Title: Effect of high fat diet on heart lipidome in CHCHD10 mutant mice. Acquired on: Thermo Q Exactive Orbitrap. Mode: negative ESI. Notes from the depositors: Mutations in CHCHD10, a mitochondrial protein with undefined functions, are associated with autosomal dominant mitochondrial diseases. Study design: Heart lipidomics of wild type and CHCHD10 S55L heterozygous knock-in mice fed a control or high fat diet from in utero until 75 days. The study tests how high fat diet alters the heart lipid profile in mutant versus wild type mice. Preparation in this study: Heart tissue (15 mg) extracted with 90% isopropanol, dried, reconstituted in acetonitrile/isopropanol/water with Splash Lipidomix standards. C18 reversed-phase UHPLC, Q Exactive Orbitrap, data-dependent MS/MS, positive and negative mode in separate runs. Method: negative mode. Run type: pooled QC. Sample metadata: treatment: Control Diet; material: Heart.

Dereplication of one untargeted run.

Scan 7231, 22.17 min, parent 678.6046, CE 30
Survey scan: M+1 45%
235.207 Th / 19 = C16H27O-; 261.223 Th / 13 = C18H29O-; 294.242 Th / 4; 335.331 Th / 16 = C23H43O-; 352.358 Th / 7 = C23H46NO-; 353.344 Th / 6; 378.374 Th / 54 = C25H48NO-; 394.370 Th / 8 = C25H48NO2-; 432.452 Th / 4; 452.492 Th / 4; 584.580 Th / 6; 602.590 Th / 4; 632.600 Th / 100 = C41H78NO3- (loss of CH2O2); 633.602 Th / 6
Which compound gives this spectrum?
The ion is C42H80NO5-. Confidence 1.00.

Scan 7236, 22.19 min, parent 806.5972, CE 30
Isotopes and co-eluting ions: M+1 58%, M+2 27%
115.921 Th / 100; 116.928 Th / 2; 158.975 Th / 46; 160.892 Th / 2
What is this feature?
No annotation.

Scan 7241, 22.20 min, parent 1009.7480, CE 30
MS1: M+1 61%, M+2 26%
88.076 Th / 4; 111.079 Th / 5; 255.232 Th / 40 = C16H31O2-; 279.233 Th / 82 = C18H31O2-; 281.248 Th / 100 = C18H33O2-; 465.146 Th / 5; 764.420 Th / 5; 791.943 Th / 5; 1004.862 Th / 5; 1009.738 Th / 9 = precursor
Best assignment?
Likely formula C58H107O11P ([M-H]-, ion C58H106O11P-). Class: Glycerophospholipids. Confidence 0.96.
Ranked candidates for C58H107O11P [M-H]-: CCCCCC=CCC=CCCCCCCCC(=O)OC(COC(=O)CCCCCCCC=CCCCCCCCC)COP(=O)(O)OCC(CO)OC(=O)CCCCCCCCCCCCCCC (0.30); CCCCCC=CCC=CCCCCCCCC(=O)OC(CO)COP(=O)(O)OCC(COC(=O)CCCCCCCCCCCCCCC)OC(=O)CCCCCCCC=CCCCCCCCC (in silico) (0.07); not listed (0.63)

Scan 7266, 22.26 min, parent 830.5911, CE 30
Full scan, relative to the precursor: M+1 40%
63.989 Th / 9; 274.209 Th / 14; 279.232 Th / 100 = C18H31O2-; 279.909 Th / 13; 281.245 Th / 13; 283.264 Th / 63 = C18H35O2-; 493.952 Th / 12; 703.741 Th / 15; 770.573 Th / 12
What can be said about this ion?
Lipid: PC 18:0_18:2 (C44H84NO8P, [M+HCOO]-).

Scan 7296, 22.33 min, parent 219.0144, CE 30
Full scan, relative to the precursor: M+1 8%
57.034 Th / 47 = C3H5O-; 61.988 Th / 8; 68.998 Th / 9 = C3HO2-; 71.014 Th / 100 = C3H3O2-; 73.030 Th / 15 = C3H5O2-; 83.014 Th / 14 = C4H3O2-; 85.029 Th / 33 = C4H5O2-; 99.009 Th / 68 = C4H3O3-; 111.009 Th / 71 = C5H3O3-; 129.019 Th / 95 = C5H5O4- (loss of C2H2O4); 158.892 Th / 9; 166.919 Th / 8; 173.007 Th / 9; 192.871 Th / 8
Identity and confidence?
The ion is C7H7O8-. Confidence 0.99.

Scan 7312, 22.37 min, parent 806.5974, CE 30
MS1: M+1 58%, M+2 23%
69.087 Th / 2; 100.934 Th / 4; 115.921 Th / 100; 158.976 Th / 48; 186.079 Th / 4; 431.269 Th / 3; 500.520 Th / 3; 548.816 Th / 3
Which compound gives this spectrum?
No annotation.

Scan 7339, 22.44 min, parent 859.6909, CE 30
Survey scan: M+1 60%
78.959 Th / 88 = O3P-; 144.869 Th / 9; 167.043 Th / 10; 168.043 Th / 95 = C4H11NO4P-; 353.986 Th / 9; 714.764 Th / 13; 799.669 Th / 100 = C46H92N2O6P- (loss of C2H4O2)
What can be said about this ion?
Fragments are those of a sphingomyelin. Mass fits SM 42:1;O2, C47H95N2O6P, as [M+HCOO]-. Sum composition; the individual chains are not resolved.

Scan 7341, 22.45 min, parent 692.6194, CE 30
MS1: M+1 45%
235.206 Th / 16 = C16H27O-; 349.347 Th / 11 = C24H45O-; 353.769 Th / 8; 354.764 Th / 18; 366.374 Th / 9 = C24H48NO-; 367.358 Th / 9 = C24H47O2-; 390.373 Th / 17 = C26H48NO-; 392.390 Th / 53 = C26H50NO-; 438.858 Th / 10; 479.909 Th / 9; 480.907 Th / 27; 496.901 Th / 9; 568.960 Th / 24; 646.614 Th / 100 = C42H80NO3- (loss of CH2O2)
What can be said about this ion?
The ion is C43H82NO5-. Confidence 0.99.

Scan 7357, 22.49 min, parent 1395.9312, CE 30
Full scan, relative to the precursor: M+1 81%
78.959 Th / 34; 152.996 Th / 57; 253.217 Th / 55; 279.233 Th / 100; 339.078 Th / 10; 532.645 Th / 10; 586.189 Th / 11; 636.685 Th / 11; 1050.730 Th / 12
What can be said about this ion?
Not annotated.

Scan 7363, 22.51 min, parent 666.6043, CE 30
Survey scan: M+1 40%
204.208 Th / 6; 237.223 Th / 21 = C16H29O-; 263.240 Th / 8; 273.991 Th / 6; 338.343 Th / 9 = C22H44NO-; 364.358 Th / 47 = C24H46NO-; 450.433 Th / 5 = C29H56NO2-; 590.586 Th / 7 = C39H76NO2- (loss of C2H4O3); 620.598 Th / 100 = C40H78NO3- (loss of CH2O2); 647.069 Th / 6
Which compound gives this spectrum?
The ion is C41H80NO5-. Confidence 1.00.

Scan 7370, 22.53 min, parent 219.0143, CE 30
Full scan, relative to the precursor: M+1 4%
50.046 Th / 8; 57.034 Th / 56 = C3H5O-; 71.014 Th / 76 = C3H3O2-; 73.029 Th / 15 = C3H5O2-; 83.014 Th / 35 = C4H3O2-; 85.029 Th / 30 = C4H5O2-; 90.099 Th / 8; 99.009 Th / 85 = C4H3O3-; 111.009 Th / 68 = C5H3O3-; 129.019 Th / 100 = C5H5O4- (loss of C2H2O4); 131.878 Th / 7; 168.128 Th / 8; 173.009 Th / 13 = C6H5O6- (loss of CH2O2); 219.013 Th / 9 = precursor
Which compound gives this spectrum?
The ion is C7H7O8-. Confidence 0.99.

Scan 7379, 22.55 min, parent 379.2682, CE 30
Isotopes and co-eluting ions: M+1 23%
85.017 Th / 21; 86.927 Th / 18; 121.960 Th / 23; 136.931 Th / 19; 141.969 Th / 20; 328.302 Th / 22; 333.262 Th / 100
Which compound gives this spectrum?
No annotation.
